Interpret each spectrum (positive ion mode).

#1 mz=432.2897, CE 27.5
55.0552; 19 C4H7+ | 67.0551; 33 C5H7+ | 69.0707; 9 C5H9+ | 79.0548; 10 C6H7+ | 81.0706; 25 C6H9+ | 83.0862; 8 C6H11+ | 91.0549; 100 C7H7+ | 93.0704; 23 C7H9+ | 95.0862; 44 C7H11+ | 105.0702; 28 C8H9+ | 107.0862; 50 C8H11+ | 109.1015; 50 C8H13+ | 119.0858; 21 C9H11+ | 121.1015; 24 C9H13+ | 122.0237; 9 C6H4NO2+ | 123.1170; 7 C9H15+ | 129.0699; 8 C10H9+ | 131.0858; 6 C10H11+ | 133.1014; 18 C10H13+ | 135.1172; 6 C10H15+ | 143.1069; 37 C8H15O2+ | 145.1013; 9 C11H13+ | 147.1168; 26 C11H15+ | 149.1324; 6 C11H17+ | 161.1327; 19 C12H17+ | 171.1167; 10 C13H15+ | 172.0761; 50 C11H10NO+ | 174.0913; 6 C11H12NO+ | 200.0706; 75 C12H10NO2+ | 217.1950; 20 C16H25+ | 241.1953; 9 C18H25+ | 332.2000; 7 C23H26NO+ | 344.2020; 9 C24H26NO+ | 362.2106; 22 C24H28NO2+ | 414.2796; 44 C29H36NO+ | 432.2876; 69 C29H38NO2+ (precursor)
ID: Best ion formula, uncertain: C29H38NO2+. Confidence 0.89.

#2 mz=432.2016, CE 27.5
85.0292; 4 C4H5O2+ | 99.0446; 25 C5H7O2+ | 107.0496; 47 C7H7O+ | 117.0555; 6 C5H9O3+ | 121.0654; 6 C8H9O+ | 137.0603; 8 C8H9O2+ | 143.0494; 12 C10H7O+ | 145.0654; 7 C10H9O+ | 147.0443; 4 C9H7O2+ | 175.0760; 7 C11H11O2+ | 192.1025; 11 C11H14NO2+ | 237.0919; 6 C16H13O2+ | 269.1175; 27 C17H17O3+ | 300.1594; 100 C18H22NO3+ | 432.2036; 76 C23H30NO7+ (precursor)
ID: Composition C23H30NO7+; not identified further. Confidence 0.99.

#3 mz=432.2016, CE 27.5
107.0496; 53 C7H7O+ | 121.0651; 4 C8H9O+ | 137.0600; 7 C8H9O2+ | 143.0493; 13 C10H7O+ | 145.0652; 7 C10H9O+ | 175.0756; 8 C11H11O2+ | 192.1017; 10 C11H14NO2+ | 237.0900; 7 | 269.1171; 30 C17H17O3+ | 300.1593; 100 C18H22NO3+ | 432.2018; 75 C23H30NO7+ (precursor)
ID: Composition C23H30NO7+; not identified further. Confidence 0.99.

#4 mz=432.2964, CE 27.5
136.0618; 100 C5H6N5+ | 432.2965; 38 C23H38N5O3+ (precursor)
ID: Likely formula C23H37N5O3 ([M+H]+, ion C23H38N5O3+). Confidence 0.93.
Chance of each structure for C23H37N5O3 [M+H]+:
- O=C(O)CCCCCCCCCCCCCCCCC(=O)Nc1ncnc2nc[nH]c12 (in silico): 13%
- 9-(6-aminopurin-9-yl)-8-oxooctadecanoic acid, CCCCCCCCCC(C(=O)CCCCCCC(=O)O)n1cnc2c(N)ncnc21: 5%
- 10-(6-aminopurin-9-yl)-8-oxooctadecanoic acid, CCCCCCCCC(CC(=O)CCCCCCC(=O)O)n1cnc2c(N)ncnc21: 3%
- other: 79%

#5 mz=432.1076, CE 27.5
135.0442; 3 C8H7O2+ | 149.0598; 3 C9H9O2+ | 173.0596; 2 C11H9O2+ | 174.0551; 3 C10H8NO2+ | 176.0706; 10 C10H10NO2+ | 201.0547; 2 C12H9O3+ | 204.0655; 15 C11H10NO3+ | 213.0542; 6 C13H9O3+ | 229.0491; 9 C13H9O4+ | 241.0492; 39 C14H9O4+ | 292.0601; 5 C17H10NO4+ | 303.1000; 2 | 313.0852; 2 C21H13O3+ | 320.0917; 7 C19H14NO4+ | 330.1128; 3 C21H16NO3+ | 331.0942; 3 | 334.1065; 2 C20H16NO4+ | 356.0906; 3 C22H14NO4+ | 358.1085; 3 C22H16NO4+ | 360.1227; 3 C22H18NO4+ | 371.1155; 16 C23H17NO4+• | 372.0860; 2 C22H14NO5+ | 373.0946; 11 C22H15NO5+• | 384.0864; 2 C23H14NO5+ | 386.1027; 2 C23H16NO5+ | 388.1178; 8 C23H18NO5+ | 414.0950; 4 | 415.1050; 4 C24H17NO6+• | 432.1074; 100 C24H18NO7+ (precursor)
ID: Composition C24H18NO7+; not identified further. Confidence 0.95.

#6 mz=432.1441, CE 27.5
304.0587; 1 | 305.1051; 4 C19H15NO3+• | 306.1139; 1 C19H16NO3+ | 319.0832; 3 C19H13NO4+• | 319.1203; 2 C20H17NO3+• | 320.0915; 1 C19H14NO4+ | 328.0967; 2 C21H14NO3+ | 329.1044; 1 | 330.1133; 6 C21H16NO3+ | 334.1078; 6 C20H16NO4+ | 337.0936; 2 | 343.1195; 3 C22H17NO3+• | 344.1278; 5 C22H18NO3+ | 356.0909; 2 C22H14NO4+ | 358.1077; 13 C22H16NO4+ | 374.1022; 20 C22H16NO5+ | 387.1096; 1 | 388.1186; 12 C23H18NO5+ | 389.1258; 2 C23H19NO5+• | 402.0958; 7 | 416.1111; 5 | 417.1212; 3 C24H19NO6+• | 432.1437; 100 C25H22NO6+ (precursor)
ID: Composition C25H22NO6+; not identified further. Confidence 0.97.

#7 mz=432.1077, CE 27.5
176.0709; 9 C10H10NO2+ | 204.0656; 12 C11H10NO3+ | 213.0543; 5 C13H9O3+ | 229.0497; 8 C13H9O4+ | 241.0493; 38 C14H9O4+ | 292.0596; 4 C17H10NO4+ | 320.0914; 51 C19H14NO4+ | 334.1064; 4 C20H16NO4+ | 356.0912; 5 C22H14NO4+ | 371.1168; 11 C23H17NO4+• | 373.0944; 12 C22H15NO5+• | 388.1189; 6 C23H18NO5+ | 414.0966; 5 C24H16NO6+ | 415.1045; 4 | 423.1000; 4 | 432.1067; 100 C24H18NO7+ (precursor)
ID: Composition C24H18NO7+; not identified further. Confidence 0.95.

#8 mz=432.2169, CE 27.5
290.0798; 1 | 304.0958; 1 C19H14NO3+ | 318.0760; 8 C19H12NO4+ | 332.0921; 4 C20H14NO4+ | 333.0991; 8 C20H15NO4+• | 391.2154; 2 C25H29NO3+• | 404.2237; 1 C26H30NO3+ | 409.2255; 1 | 432.2170; 100 C27H30NO4+ (precursor)
ID: Composition C27H30NO4+; not identified further. Confidence 0.97.

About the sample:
Organism listed for the study: Coptis chinensis
MS platform: Q Exactive
Study: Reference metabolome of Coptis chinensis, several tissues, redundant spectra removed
